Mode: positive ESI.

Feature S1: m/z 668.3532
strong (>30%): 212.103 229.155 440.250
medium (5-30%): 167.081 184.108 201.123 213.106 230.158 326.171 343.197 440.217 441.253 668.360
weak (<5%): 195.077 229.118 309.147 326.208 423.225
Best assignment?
Likely formula C30H49N7O10 ([M+H]+, ion C30H50N7O10+). Class: Peptidomimetics. It comes off at 305 s.
Peak assignments: 167.081 C8H11N2O2+; 184.108 C8H14N3O2+; 195.077 C9H11N2O3+; 201.123 C9H17N2O3+; 212.103 C9H14N3O3+; 229.155 C11H21N2O3+; 668.360 C30H50N7O10+ precursor

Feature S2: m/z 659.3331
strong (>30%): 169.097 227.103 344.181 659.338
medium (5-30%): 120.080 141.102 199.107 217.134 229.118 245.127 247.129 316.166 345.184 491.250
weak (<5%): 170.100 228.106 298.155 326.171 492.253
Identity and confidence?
Likely formula C32H46N6O9 ([M+H]+, ion C32H47N6O9+). Class: Carboxylic acids and derivatives. It comes off at 314 s.
Chance of each structure for C32H46N6O9 [M+H]+: CC(N)C(=O)N1CCCC1C(=O)NC(Cc1ccccc1)C(=O)N1CCCC1C(=O)NC(CCC(=O)O)C(=O)NC(C(=O)O)C(C)C (in silico), p=23%; something else, p=77%
Peak assignments: 141.102 C7H13N2O+; 169.097 C8H13N2O2+; 199.107 C9H15N2O3+; 217.134 C13H17N2O+; 245.127 C14H17N2O2+; 659.338 C32H47N6O9+ precursor

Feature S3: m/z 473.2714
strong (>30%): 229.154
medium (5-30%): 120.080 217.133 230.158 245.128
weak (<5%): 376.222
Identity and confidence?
Likely formula C25H36N4O5 ([M+H]+, ion C25H37N4O5+). Class: Polypeptides. It comes off at 325 s.
Chance of each structure for C25H36N4O5 [M+H]+: CCC(C)C(NC(=O)C1CCCN1C(=O)C(Cc1ccccc1)NC(=O)C1CCCN1)C(=O)O (in silico), p=19%; CC(C)CC(NC(=O)C1CCCN1C(=O)C(Cc1ccccc1)NC(=O)C1CCCN1)C(=O)O (in silico), p=3%; something else, p=78%
Peak assignments: 217.133 C13H17N2O+; 229.154 C11H21N2O3+

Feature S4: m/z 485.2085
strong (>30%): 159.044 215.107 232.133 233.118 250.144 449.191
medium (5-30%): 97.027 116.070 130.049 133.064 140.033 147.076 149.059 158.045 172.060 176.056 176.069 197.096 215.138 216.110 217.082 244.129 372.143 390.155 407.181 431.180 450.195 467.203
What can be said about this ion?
Likely formula C22H32N2O10 ([M+H]+, ion C22H33N2O10+). Class: Carboxylic acids and derivatives. It comes off at 325 s.
Chance of each structure for C22H32N2O10 [M+H]+: CC(=O)NC(CC(=O)O)C(O)C(O)C(=O)NC(CC(C)C)C(O)Cc1cccc(O)c1C(=O)O (in silico), p=18%; something else, p=82%
Peak assignments: 97.027 C5H5O2+; 116.070 C5H10NO2+; 130.049 C5H8NO3+; 133.064 C9H9O+; 140.033 C6H6NO3+; 147.076 C5H11N2O3+; 149.059 C9H9O2+; 158.045 C6H8NO4+; 159.044 C10H7O2+; 172.060 C7H10NO4+; 176.069 C10H10NO2+; 197.096 C14H13O+; 215.107 C14H15O2+; 215.138 C10H19N2O3+; 217.082 C8H13N2O5+; 232.133 C14H18NO2+; 233.118 C14H17O3+; 250.144 C14H20NO3+; 372.143 C20H22NO6+; 390.155 C20H24NO7+; 407.181 C20H27N2O7+; 431.180 C22H27N2O7+; 449.191 C22H29N2O8+; 467.203 C22H31N2O9+

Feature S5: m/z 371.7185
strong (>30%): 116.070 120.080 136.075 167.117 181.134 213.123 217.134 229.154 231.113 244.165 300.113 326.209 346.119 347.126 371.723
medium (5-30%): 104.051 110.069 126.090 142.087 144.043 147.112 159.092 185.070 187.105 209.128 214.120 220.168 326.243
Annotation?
Not annotated. It comes off at 335 s.

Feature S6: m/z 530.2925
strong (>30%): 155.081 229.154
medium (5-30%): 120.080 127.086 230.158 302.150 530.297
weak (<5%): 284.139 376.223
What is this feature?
Likely formula C27H39N5O6 ([M+H]+, ion C27H40N5O6+). Class: Polypeptides. It comes off at 336 s.
Chance of each structure for C27H39N5O6 [M+H]+: CCC(C)C(NC(=O)C1CCCN1C(=O)C(Cc1ccccc1)NC(=O)C1CCCN1C(=O)CN)C(=O)O, p=49%; CC(C)CC(NC(=O)C1CCCN1C(=O)C(Cc1ccccc1)NC(=O)C1CCCN1C(=O)CN)C(=O)O, p=21%; something else, p=30%
Peak assignments: 127.086 C6H11N2O+; 155.081 C7H11N2O2+; 229.154 C11H21N2O3+; 302.150 C16H20N3O3+; 530.297 C27H40N5O6+ precursor

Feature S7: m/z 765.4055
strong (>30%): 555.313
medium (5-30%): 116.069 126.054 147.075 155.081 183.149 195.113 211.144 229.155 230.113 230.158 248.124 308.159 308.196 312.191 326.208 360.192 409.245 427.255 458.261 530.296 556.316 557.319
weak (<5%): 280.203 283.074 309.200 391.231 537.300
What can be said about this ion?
Unknown. It comes off at 339 s.

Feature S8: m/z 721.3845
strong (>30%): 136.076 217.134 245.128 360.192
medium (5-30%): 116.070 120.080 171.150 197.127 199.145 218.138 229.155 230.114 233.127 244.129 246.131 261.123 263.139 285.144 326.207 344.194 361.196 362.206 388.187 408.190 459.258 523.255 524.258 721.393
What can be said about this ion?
Likely formula C38H52N6O8 ([M+H]+, ion C38H53N6O8+). Class: Polypeptides. It comes off at 343 s.
Peak assignments: 116.070 C5H10NO2+; 136.076 C8H10NO+; 171.150 C9H19N2O+; 197.127 C10H17N2O2+; 217.134 C13H17N2O+; 233.127 C13H17N2O2+; 261.123 C14H17N2O3+; 523.255 C28H35N4O6+; 721.393 C38H53N6O8+ precursor

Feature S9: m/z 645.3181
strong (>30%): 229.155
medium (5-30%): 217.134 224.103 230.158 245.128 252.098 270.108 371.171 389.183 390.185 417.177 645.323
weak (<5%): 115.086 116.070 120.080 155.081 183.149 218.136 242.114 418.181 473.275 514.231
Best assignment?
No confident match or formula. It comes off at 345 s.

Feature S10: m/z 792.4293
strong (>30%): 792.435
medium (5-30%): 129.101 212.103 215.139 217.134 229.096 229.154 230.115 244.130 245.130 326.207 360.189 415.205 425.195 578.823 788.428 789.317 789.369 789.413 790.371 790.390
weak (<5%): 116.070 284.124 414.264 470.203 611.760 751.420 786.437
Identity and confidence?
Not annotated. It comes off at 355 s.

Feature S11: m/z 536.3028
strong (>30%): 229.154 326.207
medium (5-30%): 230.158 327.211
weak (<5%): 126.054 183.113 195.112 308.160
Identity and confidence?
Likely formula C26H41N5O7 ([M+H]+, ion C26H42N5O7+). Class: Polypeptides. It comes off at 364 s.
Chance of each structure for C26H41N5O7 [M+H]+: CCC(C)C(NC(=O)C1CCCN1C(=O)C1CCCN1C(=O)C(NC(=O)C1CCC(=O)N1)C(C)C)C(=O)O (in silico), p=10%; CC(C)CC(NC(=O)C1CCCN1C(=O)C1CCCN1C(=O)C(NC(=O)C1CCC(=O)N1)C(C)C)C(=O)O (in silico), p=6%; something else, p=84%
Peak assignments: 126.054 C6H8NO2+; 183.113 C9H15N2O2+; 229.154 C11H21N2O3+

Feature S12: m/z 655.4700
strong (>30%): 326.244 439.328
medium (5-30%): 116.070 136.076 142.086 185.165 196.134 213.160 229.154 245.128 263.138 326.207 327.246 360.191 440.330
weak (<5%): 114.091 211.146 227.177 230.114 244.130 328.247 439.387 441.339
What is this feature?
Likely formula C33H62N6O7 ([M+H]+, ion C33H63N6O7+). Class: Carboxylic acids and derivatives. It comes off at 379 s.
Peak assignments: 114.091 C6H12NO+; 116.070 C5H10NO2+; 136.076 C8H10NO+; 142.086 C7H12NO2+; 185.165 C10H21N2O+; 196.134 C11H18NO2+; 211.146 C16H19+; 213.160 C11H21N2O2+; 229.154 C11H21N2O3+; 439.328 C23H43N4O4+

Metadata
Species: Photorhabdus or Xenorhabdus
Acquired on: impact
Preparation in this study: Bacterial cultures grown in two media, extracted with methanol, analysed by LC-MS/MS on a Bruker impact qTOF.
Method: Bruker impact qTOF LC-MS/MS
Material: bacterial culture extract
Extract: methanol
Title: PhotoXeno Thai screen
